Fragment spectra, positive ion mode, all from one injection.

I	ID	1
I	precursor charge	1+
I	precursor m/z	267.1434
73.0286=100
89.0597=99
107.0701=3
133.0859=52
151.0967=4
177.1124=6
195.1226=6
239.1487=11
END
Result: Ion C11H23O7+, likely [M+H]+ of C11H22O7; structure open. Class: Carboxylic acids and derivatives. (p = 0.99). RT 0.2 min.
Fragment ions: 73.0286 C3H5O2+ (C8H18O5 lost); 89.0597 C4H9O2+ (C7H14O5 lost); 151.0967 C6H15O4+ (C5H8O3 lost); 177.1124 C8H17O4+ (C3H6O3 lost); 195.1226 C8H19O5+ (C3H4O2 lost); 239.1487 C10H23O6+ (CO lost)
Candidates for C11H22O7 [M+H]+, with the chance of each: O=COCCOCCOCCOCCOCCO (in silico) 0.22; other 0.78

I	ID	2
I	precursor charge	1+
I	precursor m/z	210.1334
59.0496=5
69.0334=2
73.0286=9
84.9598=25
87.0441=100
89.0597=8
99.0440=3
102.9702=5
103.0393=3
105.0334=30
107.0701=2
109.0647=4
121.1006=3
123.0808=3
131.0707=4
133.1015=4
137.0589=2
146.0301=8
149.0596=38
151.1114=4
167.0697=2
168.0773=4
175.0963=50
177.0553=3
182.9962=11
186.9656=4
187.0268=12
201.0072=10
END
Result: Ion C8H20NO5+, likely [M+NH4]+ of C8H16O5; structure open. (p = 0.93). RT 0.2 min.
Fragment ions: 59.0496 C3H7O+ (C5H13NO4 lost); 73.0286 C3H5O2+ (C5H15NO3 lost); 87.0441 C4H7O2+ (C4H13NO3 lost); 89.0597 C4H9O2+ (C4H11NO3 lost); 105.0334 C7H5O+ (CH15NO4 lost); 131.0707 C6H11O3+ (C2H9NO2 lost); 175.0963 C8H15O4+ (H2O + NH3 lost)
Candidates for C8H16O5 [M+NH4]+, with the chance of each: 2-[2-[2-(2-hydroxyethoxy)ethoxy]ethoxy]acetaldehyde, O=CCOCCOCCOCCO 0.08; 2-(2-hydroxyethoxy)ethyl 4-hydroxybutanoate, O=C(CCCO)OCCOCCO 0.08; other 0.84

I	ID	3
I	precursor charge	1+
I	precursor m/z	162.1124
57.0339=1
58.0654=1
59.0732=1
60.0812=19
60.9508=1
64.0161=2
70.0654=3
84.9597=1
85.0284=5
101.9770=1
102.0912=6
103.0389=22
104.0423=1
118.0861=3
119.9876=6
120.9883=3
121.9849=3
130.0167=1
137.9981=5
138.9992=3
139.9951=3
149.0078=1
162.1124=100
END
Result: Ion formula C7H16NO3+; adduct and structure open. Class: Organonitrogen compounds. (p = 1.00). RT 0.3 min.
Fragment ions: 58.0654 C3H8N+ (C4H8O3 lost); 60.0812 C3H10N+ (C4H6O3 lost); 70.0654 C4H8N+ (C3H8O3 lost); 85.0284 C4H5O2+ (C3H11NO lost); 102.0912 C5H12NO+ (C2H4O2 lost); 103.0389 C4H7O3+ (C3H9N lost); 118.0861 C5H12NO2+ (C2H4O lost); 162.1124 C7H16NO3+ (precursor)

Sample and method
Source given for the study: environmental samples
Instrument: Q Exactive
Study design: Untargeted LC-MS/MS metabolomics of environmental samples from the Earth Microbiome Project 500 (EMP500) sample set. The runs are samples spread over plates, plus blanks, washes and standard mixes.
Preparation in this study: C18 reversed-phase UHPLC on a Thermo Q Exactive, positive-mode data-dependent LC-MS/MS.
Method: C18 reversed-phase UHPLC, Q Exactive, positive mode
Title: EMP 500 Metabolomics
MassIVE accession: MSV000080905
